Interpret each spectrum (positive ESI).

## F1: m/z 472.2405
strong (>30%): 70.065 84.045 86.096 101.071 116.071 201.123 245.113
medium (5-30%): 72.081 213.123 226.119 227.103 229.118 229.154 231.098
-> Ion C20H34N5O8+, likely [M+H]+ of C20H33N5O8; structure open. (p = 0.95). RT = 79 s.
Peak formulas, by exact mass: 70.065 = C4H8N+ | 72.081 = C4H10N+ | 84.045 = C4H6NO+ | 86.096 = C5H12N+ | 101.071 = C4H9N2O+ | 116.071 = C5H10NO2+ | 201.123 = C9H17N2O3+ | 213.123 = C10H17N2O3+ | 226.119 = C10H16N3O3+ | 227.103 = C10H15N2O4+ | 229.118 = C10H17N2O4+ | 229.154 = C11H21N2O3+ | 231.098 = C9H15N2O5+ | 245.113 = C10H17N2O5+

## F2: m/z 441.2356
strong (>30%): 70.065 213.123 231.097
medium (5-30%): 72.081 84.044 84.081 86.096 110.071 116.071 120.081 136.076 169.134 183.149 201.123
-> Ion C20H33N4O7+, likely [M+H]+ of C20H32N4O7; structure open. (p = 0.95). RT = 79 s.
Peak formulas, by exact mass: 70.065 = C4H8N+ | 72.081 = C4H10N+ | 84.044 = C4H6NO+ | 84.081 = C5H10N+ | 86.096 = C5H12N+ | 110.071 = C5H8N3+ | 116.071 = C5H10NO2+ | 120.081 = C8H10N+ | 136.076 = C8H10NO+ | 169.134 = C9H17N2O+ | 183.149 = C10H19N2O+ | 201.123 = C9H17N2O3+ | 213.123 = C10H17N2O3+ | 231.097 = C9H15N2O5+

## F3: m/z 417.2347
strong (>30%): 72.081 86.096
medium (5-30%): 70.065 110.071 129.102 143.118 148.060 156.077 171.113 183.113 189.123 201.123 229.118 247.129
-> Ion C18H33N4O7+, likely [M+H]+ of C18H32N4O7; structure open. Class: Polypeptides. (p = 0.97). RT = 80 s.
Peak formulas, by exact mass: 70.065 = C4H8N+ | 72.081 = C4H10N+ | 86.096 = C5H12N+ | 110.071 = C5H8N3+ | 129.102 = C6H13N2O+ | 143.118 = C7H15N2O+ | 148.060 = C5H10NO4+ | 156.077 = C6H10N3O2+ | 171.113 = C8H15N2O2+ | 183.113 = C9H15N2O2+ | 189.123 = C8H17N2O3+ | 201.123 = C9H17N2O3+ | 229.118 = C10H17N2O4+ (loss of C8H16N2O3) | 247.129 = C10H19N2O5+ (loss of C8H14N2O2)

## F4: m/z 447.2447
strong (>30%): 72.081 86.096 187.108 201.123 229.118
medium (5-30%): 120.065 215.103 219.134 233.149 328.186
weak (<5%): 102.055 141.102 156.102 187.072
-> Ion C19H35N4O8+, likely [M+H]+ of C19H34N4O8; structure open. Class: Polypeptides. (p = 0.95). RT = 81 s.
Structure candidates for C19H34N4O8 [M+H]+, most likely first: CCC(C)C(NC(=O)C(CCC(=O)O)NC(=O)C(N)C(C)C)C(=O)NC(CO)C(=O)O (in silico), p=0.16 | other, p=0.84
Peak formulas, by exact mass: 72.081 = C4H10N+ | 86.096 = C5H12N+ | 102.055 = C4H8NO2+ | 120.065 = C4H10NO3+ | 141.102 = C7H13N2O+ | 156.102 = C8H14NO2+ | 187.108 = C8H15N2O3+ | 201.123 = C9H17N2O3+ | 215.103 = C9H15N2O4+ | 219.134 = C9H19N2O4+ | 229.118 = C10H17N2O4+ | 233.149 = C10H21N2O4+ | 328.186 = C15H26N3O5+ (loss of C4H9NO3)

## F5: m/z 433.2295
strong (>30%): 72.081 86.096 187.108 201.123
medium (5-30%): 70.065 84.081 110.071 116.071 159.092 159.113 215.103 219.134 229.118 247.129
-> Ion C18H33N4O8+, likely [M+H]+ of C18H32N4O8; structure open. Class: Polypeptides. (p = 0.95). RT = 82 s.
Structure candidates for C18H32N4O8 [M+H]+, most likely first: Asp-Leu-Val-Ser, CC(C)CC(NC(=O)C(N)CC(=O)O)C(=O)NC(C(=O)NC(CO)C(=O)O)C(C)C, p=0.08 | CC(C)CC(NC(=O)C(CC(=O)O)NC(=O)C(N)C(C)C)C(=O)NC(CO)C(=O)O (in silico), p=0.03 | other, p=0.89
Peak formulas, by exact mass: 70.065 = C4H8N+ | 72.081 = C4H10N+ | 84.081 = C5H10N+ | 86.096 = C5H12N+ | 110.071 = C5H8N3+ | 116.071 = C5H10NO2+ | 159.092 = C10H11N2+ | 159.113 = C7H15N2O2+ | 187.108 = C8H15N2O3+ | 201.123 = C9H17N2O3+ | 215.103 = C9H15N2O4+ | 219.134 = C9H19N2O4+ | 229.118 = C10H17N2O4+ | 247.129 = C10H19N2O5+ (loss of C8H14N2O3)

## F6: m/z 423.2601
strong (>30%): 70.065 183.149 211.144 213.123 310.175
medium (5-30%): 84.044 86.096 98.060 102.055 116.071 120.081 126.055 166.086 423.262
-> Ion C21H35N4O5+, likely [M+H]+ of C21H34N4O5; structure open. Class: Polypeptides. (p = 0.98). RT = 84 s.
Structure candidates for C21H34N4O5 [M+H]+, most likely first: CC(C)CC(N)C(=O)N1CCCC1C(=O)N1CCCC1C(=O)N1CCCC1C(=O)O (in silico), p=0.12 | CCC(C)C(N)C(=O)N1CCCC1C(=O)N1CCCC1C(=O)N1CCCC1C(=O)O (in silico), p=0.09 | other, p=0.79
Peak formulas, by exact mass: 70.065 = C4H8N+ | 84.044 = C4H6NO+ | 86.096 = C5H12N+ | 98.060 = C5H8NO+ | 102.055 = C4H8NO2+ | 116.071 = C5H10NO2+ | 120.081 = C8H10N+ | 126.055 = C6H8NO2+ | 166.086 = C9H12NO2+ | 183.149 = C10H19N2O+ | 211.144 = C11H19N2O2+ | 213.123 = C10H17N2O3+ | 310.175 = C15H24N3O4+ (loss of C6H11NO) | 423.262 = C21H35N4O5+ precursor

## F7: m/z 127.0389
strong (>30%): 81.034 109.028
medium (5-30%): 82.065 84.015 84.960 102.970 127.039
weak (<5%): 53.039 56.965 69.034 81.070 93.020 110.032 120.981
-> Composition C6H7O3+; not identified further. Possibly formed in the source. (p = 1.00). RT = 84 s.
Peak formulas, by exact mass: 81.034 = C5H5O+ (loss of CH2O2) | 109.028 = C6H5O2+ (loss of H2O) | 127.039 = C6H7O3+ precursor

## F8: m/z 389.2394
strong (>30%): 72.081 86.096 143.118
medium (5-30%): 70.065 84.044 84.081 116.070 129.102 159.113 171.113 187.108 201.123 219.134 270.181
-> Ion C17H33N4O6+, likely [M+H]+ of C17H32N4O6; structure open. Class: Polypeptides. (p = 0.96). RT = 87 s.
Structure candidates for C17H32N4O6 [M+H]+, most likely first: CCC(C)C(NC(=O)CN)C(=O)NC(C(=O)NC(C(=O)O)C(C)O)C(C)C (in silico), p=0.13 | other, p=0.87
Peak formulas, by exact mass: 70.065 = C4H8N+ | 72.081 = C4H10N+ | 84.044 = C4H6NO+ | 84.081 = C5H10N+ | 86.096 = C5H12N+ | 116.070 = C5H10NO2+ | 129.102 = C6H13N2O+ | 143.118 = C7H15N2O+ | 159.113 = C7H15N2O2+ | 171.113 = C8H15N2O2+ | 187.108 = C8H15N2O3+ | 201.123 = C9H17N2O3+ (loss of C8H16N2O3) | 219.134 = C9H19N2O4+ (loss of C8H14N2O2) | 270.181 = C13H24N3O3+ (loss of C4H9NO3)

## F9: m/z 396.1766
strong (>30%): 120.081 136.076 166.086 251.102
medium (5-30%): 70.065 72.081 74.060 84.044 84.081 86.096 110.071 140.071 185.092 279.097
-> Ion C18H26N3O7+, likely [M+H]+ of C18H25N3O7; structure open. (p = 0.98). RT = 88 s.
Structure candidates for C18H25N3O7 [M+H]+, most likely first: Asp-Tyr-Val, CC(C)C(NC(=O)C(Cc1ccc(O)cc1)NC(=O)C(N)CC(=O)O)C(=O)O, p=0.13 | other, p=0.87
Peak formulas, by exact mass: 70.065 = C4H8N+ | 72.081 = C4H10N+ | 74.060 = C3H8NO+ | 84.044 = C4H6NO+ | 84.081 = C5H10N+ | 86.096 = C5H12N+ | 110.071 = C5H8N3+ | 120.081 = C8H10N+ | 136.076 = C8H10NO+ | 140.071 = C7H10NO2+ | 166.086 = C9H12NO2+ | 185.092 = C8H13N2O3+ | 251.102 = C12H15N2O4+ (loss of C6H11NO3) | 279.097 = C13H15N2O5+ (loss of C5H11NO2)

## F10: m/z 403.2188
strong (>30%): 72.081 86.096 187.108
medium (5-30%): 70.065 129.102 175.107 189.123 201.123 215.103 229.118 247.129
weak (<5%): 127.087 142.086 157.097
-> Ion C17H31N4O7+, likely [M+H]+ of C17H30N4O7; structure open. Class: Polypeptides. (p = 0.97). RT = 91 s.
Peak formulas, by exact mass: 70.065 = C4H8N+ | 72.081 = C4H10N+ | 86.096 = C5H12N+ | 129.102 = C6H13N2O+ | 157.097 = C7H13N2O2+ | 175.107 = C7H15N2O3+ | 187.108 = C8H15N2O3+ | 189.123 = C8H17N2O3+ | 201.123 = C9H17N2O3+ | 215.103 = C9H15N2O4+ (loss of C8H16N2O3) | 229.118 = C10H17N2O4+ (loss of C7H14N2O3) | 247.129 = C10H19N2O5+ (loss of C7H12N2O2)

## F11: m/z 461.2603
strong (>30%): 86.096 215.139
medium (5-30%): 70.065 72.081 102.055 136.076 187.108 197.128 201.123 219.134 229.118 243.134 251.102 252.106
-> Composition C20H37N4O8+; not identified further. (p = 1.00). RT = 93 s.
Peak formulas, by exact mass: 70.065 = C4H8N+ | 72.081 = C4H10N+ | 86.096 = C5H12N+ | 102.055 = C4H8NO2+ | 136.076 = C8H10NO+ | 187.108 = C8H15N2O3+ | 197.128 = C10H17N2O2+ | 201.123 = C9H17N2O3+ | 215.139 = C10H19N2O3+ | 219.134 = C9H19N2O4+ | 229.118 = C10H17N2O4+ | 243.134 = C11H19N2O4+ | 251.102 = C12H15N2O4+

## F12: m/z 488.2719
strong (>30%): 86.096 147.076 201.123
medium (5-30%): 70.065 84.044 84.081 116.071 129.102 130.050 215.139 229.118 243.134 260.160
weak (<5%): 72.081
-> Ion C21H38N5O8+, likely [M+H]+ of C21H37N5O8; structure open. Class: Polypeptides. (p = 0.98). RT = 97 s.
Peak formulas, by exact mass: 70.065 = C4H8N+ | 72.081 = C4H10N+ | 84.044 = C4H6NO+ | 84.081 = C5H10N+ | 86.096 = C5H12N+ | 116.071 = C5H10NO2+ | 129.102 = C6H13N2O+ | 130.050 = C5H8NO3+ | 147.076 = C5H11N2O3+ | 201.123 = C9H17N2O3+ | 215.139 = C10H19N2O3+ | 229.118 = C10H17N2O4+ | 243.134 = C11H19N2O4+ | 260.160 = C11H22N3O4+

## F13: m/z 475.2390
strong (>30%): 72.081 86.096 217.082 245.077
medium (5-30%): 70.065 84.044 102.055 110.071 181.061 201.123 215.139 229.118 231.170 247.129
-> Ion C20H35N4O9+, likely [M+H]+ of C20H34N4O9; structure open. Class: Polypeptides. (p = 0.99). RT = 104 s.
Peak formulas, by exact mass: 70.065 = C4H8N+ | 72.081 = C4H10N+ | 84.044 = C4H6NO+ | 86.096 = C5H12N+ | 102.055 = C4H8NO2+ | 110.071 = C5H8N3+ | 181.061 = C8H9N2O3+ | 201.123 = C9H17N2O3+ | 215.139 = C10H19N2O3+ | 217.082 = C8H13N2O5+ | 229.118 = C10H17N2O4+ | 231.170 = C11H23N2O3+ | 245.077 = C9H13N2O6+ | 247.129 = C10H19N2O5+

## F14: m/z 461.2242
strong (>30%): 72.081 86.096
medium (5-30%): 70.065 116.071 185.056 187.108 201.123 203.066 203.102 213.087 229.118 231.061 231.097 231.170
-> Ion C19H33N4O9+, likely [M+H]+ of C19H32N4O9; structure open. Class: Polypeptides. (p = 0.97). RT = 104 s.
Peak formulas, by exact mass: 70.065 = C4H8N+ | 72.081 = C4H10N+ | 86.096 = C5H12N+ | 116.071 = C5H10NO2+ | 185.056 = C7H9N2O4+ | 187.108 = C8H15N2O3+ | 201.123 = C9H17N2O3+ | 203.066 = C7H11N2O5+ | 203.102 = C8H15N2O4+ | 213.087 = C9H13N2O4+ | 229.118 = C10H17N2O4+ | 231.061 = C8H11N2O6+ | 231.097 = C9H15N2O5+ | 231.170 = C11H23N2O3+

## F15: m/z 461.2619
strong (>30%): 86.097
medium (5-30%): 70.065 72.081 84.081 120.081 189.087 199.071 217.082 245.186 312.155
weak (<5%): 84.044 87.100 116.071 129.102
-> Ion C20H37N4O8+, likely [M+H]+ of C20H36N4O8; structure open. Class: Polypeptides. (p = 0.97). RT = 116 s.
Peak formulas, by exact mass: 70.065 = C4H8N+ | 72.081 = C4H10N+ | 84.044 = C4H6NO+ | 84.081 = C5H10N+ | 86.097 = C5H12N+ | 116.071 = C5H10NO2+ | 120.081 = C8H10N+ | 129.102 = C6H13N2O+ | 189.087 = C7H13N2O4+ | 199.071 = C8H11N2O4+ | 217.082 = C8H13N2O5+ | 245.186 = C12H25N2O3+ | 312.155 = C14H22N3O5+ (loss of C6H15NO3)

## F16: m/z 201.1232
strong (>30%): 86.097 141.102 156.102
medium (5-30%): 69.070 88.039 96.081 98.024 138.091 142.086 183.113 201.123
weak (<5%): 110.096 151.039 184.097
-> Best ion formula, uncertain: C9H17N2O3+. (p = 0.89). RT = 118 s.
Peak formulas, by exact mass: 69.070 = C5H9+ (loss of C4H8N2O3) | 86.097 = C5H12N+ (loss of C4H5NO3) | 88.039 = C3H6NO2+ (loss of C6H11NO) | 96.081 = C6H10N+ (loss of C3H7NO3) | 98.024 = C4H4NO2+ (loss of C5H13NO) | 110.096 = C7H12N+ (loss of C2H5NO3) | 138.091 = C8H12NO+ (loss of CH5NO2) | 141.102 = C7H13N2O+ (loss of C2H4O2) | 142.086 = C7H12NO2+ (loss of C2H5NO) | 156.102 = C8H14NO2+ (loss of CH3NO) | 183.113 = C9H15N2O2+ (loss of H2O) | 184.097 = C9H14NO3+ (loss of NH3) | 201.123 = C9H17N2O3+ precursor

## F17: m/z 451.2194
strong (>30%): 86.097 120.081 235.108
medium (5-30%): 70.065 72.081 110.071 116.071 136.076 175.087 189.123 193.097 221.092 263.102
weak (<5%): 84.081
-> Ion C21H31N4O7+, likely [M+H]+ of C21H30N4O7; structure open. Class: Polypeptides. (p = 0.95). RT = 119 s.
Structure candidates for C21H30N4O7 [M+H]+, most likely first: CC(C)CC(NC(=O)C(Cc1ccccc1)NC(=O)C(N)CC(=O)O)C(=O)NCC(=O)O (in silico), p=0.08 | CCC(C)C(NC(=O)C(Cc1ccccc1)NC(=O)C(N)CC(=O)O)C(=O)NCC(=O)O (in silico), p=0.04 | other, p=0.88
Peak formulas, by exact mass: 70.065 = C4H8N+ | 72.081 = C4H10N+ | 84.081 = C5H10N+ | 86.097 = C5H12N+ | 110.071 = C5H8N3+ | 116.071 = C5H10NO2+ | 120.081 = C8H10N+ | 136.076 = C8H10NO+ | 175.087 = C10H11N2O+ | 189.123 = C8H17N2O3+ | 193.097 = C10H13N2O2+ | 221.092 = C11H13N2O3+ | 235.108 = C12H15N2O3+ | 263.102 = C13H15N2O4+ (loss of C8H16N2O3)

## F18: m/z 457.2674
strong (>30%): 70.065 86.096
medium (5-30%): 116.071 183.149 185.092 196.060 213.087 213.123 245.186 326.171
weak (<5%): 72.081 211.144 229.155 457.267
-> Ion C21H37N4O7+, likely [M+H]+ of C21H36N4O7; structure open. (p = 0.96). RT = 121 s.
Peak formulas, by exact mass: 70.065 = C4H8N+ | 72.081 = C4H10N+ | 86.096 = C5H12N+ | 116.071 = C5H10NO2+ | 183.149 = C10H19N2O+ | 185.092 = C8H13N2O3+ | 196.060 = C9H10NO4+ | 213.087 = C9H13N2O4+ | 213.123 = C10H17N2O3+ | 229.155 = C11H21N2O3+ | 245.186 = C12H25N2O3+ | 326.171 = C15H24N3O5+ (loss of C6H13NO2) | 457.267 = C21H37N4O7+ precursor

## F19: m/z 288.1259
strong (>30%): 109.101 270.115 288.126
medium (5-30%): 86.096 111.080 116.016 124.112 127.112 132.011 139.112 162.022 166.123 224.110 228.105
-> Composition C13H22NO4S+; not identified further. (p = 0.99). RT = 124 s.
Peak formulas, by exact mass: 86.096 = C5H12N+ | 109.101 = C8H13+ (loss of C5H9NO4S) | 111.080 = C7H11O+ (loss of C6H11NO3S) | 116.016 = C4H6NOS+ (loss of C9H16O3) | 124.112 = C8H14N+ (loss of C5H8O4S) | 127.112 = C8H15O+ (loss of C5H7NO3S) | 132.011 = C4H6NO2S+ (loss of C9H16O2) | 139.112 = C9H15O+ (loss of C4H7NO3S) | 162.022 = C5H8NO3S+ (loss of C8H14O) | 166.123 = C10H16NO+ (loss of C3H6O3S) | 224.110 = C12H18NOS+ (loss of CH2O2 + H2O) | 228.105 = C11H18NO2S+ (loss of C2H4O2) | 270.115 = C13H20NO3S+ (loss of H2O) | 288.126 = C13H22NO4S+ precursor

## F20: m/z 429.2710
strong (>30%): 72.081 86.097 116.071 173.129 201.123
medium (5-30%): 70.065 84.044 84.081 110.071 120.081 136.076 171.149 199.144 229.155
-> Ion C20H37N4O6+, likely [M+H]+ of C20H36N4O6; structure open. (p = 0.97). RT = 127 s.
Peak formulas, by exact mass: 70.065 = C4H8N+ | 72.081 = C4H10N+ | 84.044 = C4H6NO+ | 84.081 = C5H10N+ | 86.097 = C5H12N+ | 110.071 = C5H8N3+ | 116.071 = C5H10NO2+ | 120.081 = C8H10N+ | 136.076 = C8H10NO+ | 171.149 = C9H19N2O+ | 173.129 = C8H17N2O2+ | 199.144 = C10H19N2O2+ | 201.123 = C9H17N2O3+ | 229.155 = C11H21N2O3+

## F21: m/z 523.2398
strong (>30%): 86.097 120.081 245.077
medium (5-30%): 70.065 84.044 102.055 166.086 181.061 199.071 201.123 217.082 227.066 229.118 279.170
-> Composition C24H35N4O9+; not identified further. (p = 0.99). RT = 129 s.
Peak formulas, by exact mass: 70.065 = C4H8N+ | 84.044 = C4H6NO+ | 86.097 = C5H12N+ | 102.055 = C4H8NO2+ | 120.081 = C8H10N+ | 166.086 = C9H12NO2+ | 181.061 = C8H9N2O3+ | 199.071 = C8H11N2O4+ | 201.123 = C9H17N2O3+ | 217.082 = C8H13N2O5+ | 227.066 = C9H11N2O5+ | 229.118 = C10H17N2O4+ | 245.077 = C9H13N2O6+ | 279.170 = C15H23N2O3+

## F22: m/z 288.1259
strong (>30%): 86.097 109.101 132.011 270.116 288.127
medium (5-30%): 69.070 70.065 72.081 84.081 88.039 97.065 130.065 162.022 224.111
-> Composition C13H22NO4S+; not identified further. (p = 0.99). RT = 135 s.
Peak formulas, by exact mass: 69.070 = C5H9+ | 70.065 = C4H8N+ | 72.081 = C4H10N+ | 84.081 = C5H10N+ | 86.097 = C5H12N+ | 88.039 = C3H6NO2+ | 97.065 = C6H9O+ (loss of C7H13NO3S) | 109.101 = C8H13+ (loss of C5H9NO4S) | 130.065 = C9H8N+ (loss of C4H14O4S) | 132.011 = C4H6NO2S+ (loss of C9H16O2) | 162.022 = C5H8NO3S+ (loss of C8H14O) | 224.111 = C12H18NOS+ (loss of CH2O2 + H2O) | 270.116 = C13H20NO3S+ (loss of H2O) | 288.127 = C13H22NO4S+ precursor

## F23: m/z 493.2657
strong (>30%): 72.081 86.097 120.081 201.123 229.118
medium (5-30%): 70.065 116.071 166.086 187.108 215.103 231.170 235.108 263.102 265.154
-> Ion C24H37N4O7+, likely [M+H]+ of C24H36N4O7; structure open. Class: Polypeptides. (p = 0.97). RT = 138 s.
Peak formulas, by exact mass: 70.065 = C4H8N+ | 72.081 = C4H10N+ | 86.097 = C5H12N+ | 116.071 = C5H10NO2+ | 120.081 = C8H10N+ | 166.086 = C9H12NO2+ | 187.108 = C8H15N2O3+ | 201.123 = C9H17N2O3+ | 215.103 = C9H15N2O4+ | 229.118 = C10H17N2O4+ | 231.170 = C11H23N2O3+ | 235.108 = C12H15N2O3+ | 263.102 = C13H15N2O4+ | 265.154 = C14H21N2O3+

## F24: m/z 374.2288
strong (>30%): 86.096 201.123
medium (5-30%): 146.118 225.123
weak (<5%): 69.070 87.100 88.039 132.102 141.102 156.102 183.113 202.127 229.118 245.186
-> Ion C17H32N3O6+, likely [M+H]+ of C17H31N3O6; structure open. Class: Polypeptides. (p = 0.98). RT = 138 s.
Peak formulas, by exact mass: 86.096 = C5H12N+ | 146.118 = C7H16NO2+ | 156.102 = C8H14NO2+ | 201.123 = C9H17N2O3+ (loss of C8H15NO3) | 225.123 = C11H17N2O3+ (loss of C6H15NO3) | 229.118 = C10H17N2O4+ (loss of C7H15NO2)

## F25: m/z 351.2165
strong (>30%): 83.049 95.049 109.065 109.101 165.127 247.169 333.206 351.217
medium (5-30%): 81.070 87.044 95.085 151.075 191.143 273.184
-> Composition C20H31O5+; not identified further. (p = 0.99). RT = 159 s.
Peak formulas, by exact mass: 81.070 = C6H9+ | 83.049 = C5H7O+ | 87.044 = C4H7O2+ | 95.049 = C6H7O+ | 95.085 = C7H11+ | 109.065 = C7H9O+ | 109.101 = C8H13+ | 151.075 = C9H11O2+ | 165.127 = C11H17O+ (loss of C9H14O4) | 191.143 = C13H19O+ (loss of C7H12O4) | 247.169 = C16H23O2+ (loss of C4H8O3) | 273.184 = C18H25O2+ (loss of C2H6O3) | 333.206 = C20H29O4+ (loss of H2O) | 351.217 = C20H31O5+ precursor

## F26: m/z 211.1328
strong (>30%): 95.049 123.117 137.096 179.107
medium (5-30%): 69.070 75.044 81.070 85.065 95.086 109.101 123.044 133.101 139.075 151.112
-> Composition C12H19O3+; not identified further. (p = 1.00). RT = 166 s.
Peak formulas, by exact mass: 69.070 = C5H9+ (loss of C7H10O3) | 75.044 = C3H7O2+ (loss of C9H12O) | 81.070 = C6H9+ (loss of C6H10O3) | 85.065 = C5H9O+ (loss of C7H10O2) | 95.049 = C6H7O+ (loss of C6H12O2) | 95.086 = C7H11+ (loss of C5H8O3) | 109.101 = C8H13+ (loss of C4H6O3) | 123.044 = C7H7O2+ (loss of C5H12O) | 123.117 = C9H15+ (loss of C3H4O3) | 133.101 = C10H13+ (loss of C2H6O3) | 137.096 = C9H13O+ (loss of C3H6O2) | 139.075 = C8H11O2+ (loss of C4H8O) | 151.112 = C10H15O+ (loss of C2H4O2) | 179.107 = C11H15O2+ (loss of CH4O)

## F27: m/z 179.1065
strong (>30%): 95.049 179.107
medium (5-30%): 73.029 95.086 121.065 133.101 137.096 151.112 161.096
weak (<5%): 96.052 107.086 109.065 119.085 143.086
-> Composition C11H15O2+; not identified further. (p = 1.00). RT = 167 s.
Peak formulas, by exact mass: 73.029 = C3H5O2+ (loss of C8H10) | 95.049 = C6H7O+ (loss of C5H8O) | 95.086 = C7H11+ (loss of C4H4O2) | 121.065 = C8H9O+ (loss of C3H6O) | 133.101 = C10H13+ (loss of CH2O2) | 137.096 = C9H13O+ (loss of C2H2O) | 151.112 = C10H15O+ (loss of CO) | 161.096 = C11H13O+ (loss of H2O) | 179.107 = C11H15O2+ precursor

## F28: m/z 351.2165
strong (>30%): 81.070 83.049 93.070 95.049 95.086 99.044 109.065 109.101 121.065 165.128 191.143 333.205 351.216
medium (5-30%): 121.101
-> Level 3: related to the [M+H]+ ion of 5-[2-(furan-3-yl)ethyl]-8-hydroxy-5,6,8a-trimethyl-3,4,4a,6,7,8-hexahydronaphthalene-1-carboxylic acid, CC1CC(O)C2(C)C(C(=O)O)=CCCC2C1(C)CCc1ccoc1, with +H2O (+18.0106 Da). Ion formula C20H31O5+. The formula is firmer than the structure. RT = 169 s.
Peak formulas, by exact mass: 81.070 = C6H9+ | 83.049 = C5H7O+ | 93.070 = C7H9+ | 95.049 = C6H7O+ | 95.086 = C7H11+ | 99.044 = C5H7O2+ | 109.065 = C7H9O+ | 109.101 = C8H13+ | 121.065 = C8H9O+ | 121.101 = C9H13+ | 165.128 = C11H17O+ (loss of C9H14O4) | 191.143 = C13H19O+ (loss of C7H12O4) | 351.216 = C20H31O5+ precursor

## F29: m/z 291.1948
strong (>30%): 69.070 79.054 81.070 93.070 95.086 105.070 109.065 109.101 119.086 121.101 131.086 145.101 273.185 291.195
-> Composition C18H27O3+; not identified further. (p = 1.00). RT = 171 s.
Peak formulas, by exact mass: 69.070 = C5H9+ | 79.054 = C6H7+ | 81.070 = C6H9+ | 93.070 = C7H9+ (loss of C11H18O3) | 95.086 = C7H11+ (loss of C11H16O3) | 105.070 = C8H9+ (loss of C10H18O3) | 109.065 = C7H9O+ (loss of C11H18O2) | 109.101 = C8H13+ (loss of C10H14O3) | 119.086 = C9H11+ (loss of C9H16O3) | 121.101 = C9H13+ (loss of C9H14O3) | 131.086 = C10H11+ (loss of C8H16O3) | 145.101 = C11H13+ (loss of C7H14O3) | 273.185 = C18H25O2+ (loss of H2O) | 291.195 = C18H27O3+ precursor

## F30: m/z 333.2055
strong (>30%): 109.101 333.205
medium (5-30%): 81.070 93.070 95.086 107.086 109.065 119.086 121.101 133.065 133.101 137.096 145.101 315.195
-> Composition C20H29O4+; not identified further. (p = 1.00). RT = 173 s.
Peak formulas, by exact mass: 81.070 = C6H9+ | 93.070 = C7H9+ | 95.086 = C7H11+ | 107.086 = C8H11+ | 109.065 = C7H9O+ | 109.101 = C8H13+ | 119.086 = C9H11+ | 121.101 = C9H13+ | 133.065 = C9H9O+ | 133.101 = C10H13+ | 137.096 = C9H13O+ (loss of C11H16O3) | 145.101 = C11H13+ (loss of C9H16O4) | 315.195 = C20H27O3+ (loss of H2O) | 333.205 = C20H29O4+ precursor

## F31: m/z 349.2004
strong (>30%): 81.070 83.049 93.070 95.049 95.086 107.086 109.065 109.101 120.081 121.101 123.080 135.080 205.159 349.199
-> Precursor ion composition C20H29O5+; no structure assigned. RT = 180 s.
Peak formulas, by exact mass: 81.070 = C6H9+ | 83.049 = C5H7O+ | 93.070 = C7H9+ | 95.049 = C6H7O+ | 95.086 = C7H11+ | 107.086 = C8H11+ | 109.065 = C7H9O+ | 109.101 = C8H13+ | 121.101 = C9H13+ | 123.080 = C8H11O+ | 135.080 = C9H11O+ | 205.159 = C14H21O+ (loss of C6H8O4) | 349.199 = C20H29O5+ precursor

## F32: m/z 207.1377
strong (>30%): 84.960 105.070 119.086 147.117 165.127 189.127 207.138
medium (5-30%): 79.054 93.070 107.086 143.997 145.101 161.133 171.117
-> Composition C13H19O2+; not identified further. (p = 1.00). RT = 181 s.
Peak formulas, by exact mass: 79.054 = C6H7+ (loss of C7H12O2) | 93.070 = C7H9+ (loss of C6H10O2) | 105.070 = C8H9+ (loss of C5H10O2) | 107.086 = C8H11+ (loss of C5H8O2) | 119.086 = C9H11+ (loss of C4H8O2) | 145.101 = C11H13+ (loss of C2H6O2) | 147.117 = C11H15+ (loss of C2H4O2) | 161.133 = C12H17+ (loss of CH2O2) | 165.127 = C11H17O+ (loss of C2H2O) | 171.117 = C13H15+ (loss of 2 H2O) | 189.127 = C13H17O+ (loss of H2O) | 207.138 = C13H19O2+ precursor

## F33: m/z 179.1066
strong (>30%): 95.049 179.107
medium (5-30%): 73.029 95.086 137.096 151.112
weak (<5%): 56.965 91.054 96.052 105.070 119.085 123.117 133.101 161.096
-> Composition C11H15O2+; not identified further. (p = 1.00). RT = 182 s.
Peak formulas, by exact mass: 73.029 = C3H5O2+ (loss of C8H10) | 95.049 = C6H7O+ (loss of C5H8O) | 95.086 = C7H11+ (loss of C4H4O2) | 119.085 = C9H11+ (loss of C2H4O2) | 133.101 = C10H13+ (loss of CH2O2) | 137.096 = C9H13O+ (loss of C2H2O) | 151.112 = C10H15O+ (loss of CO) | 179.107 = C11H15O2+ precursor

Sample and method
Source given for the study: environmental samples
MS platform: Q Exactive
Preparation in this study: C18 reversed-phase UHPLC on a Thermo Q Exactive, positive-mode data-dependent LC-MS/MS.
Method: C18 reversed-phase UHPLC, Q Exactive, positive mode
Study: EMP 500 Metabolomics
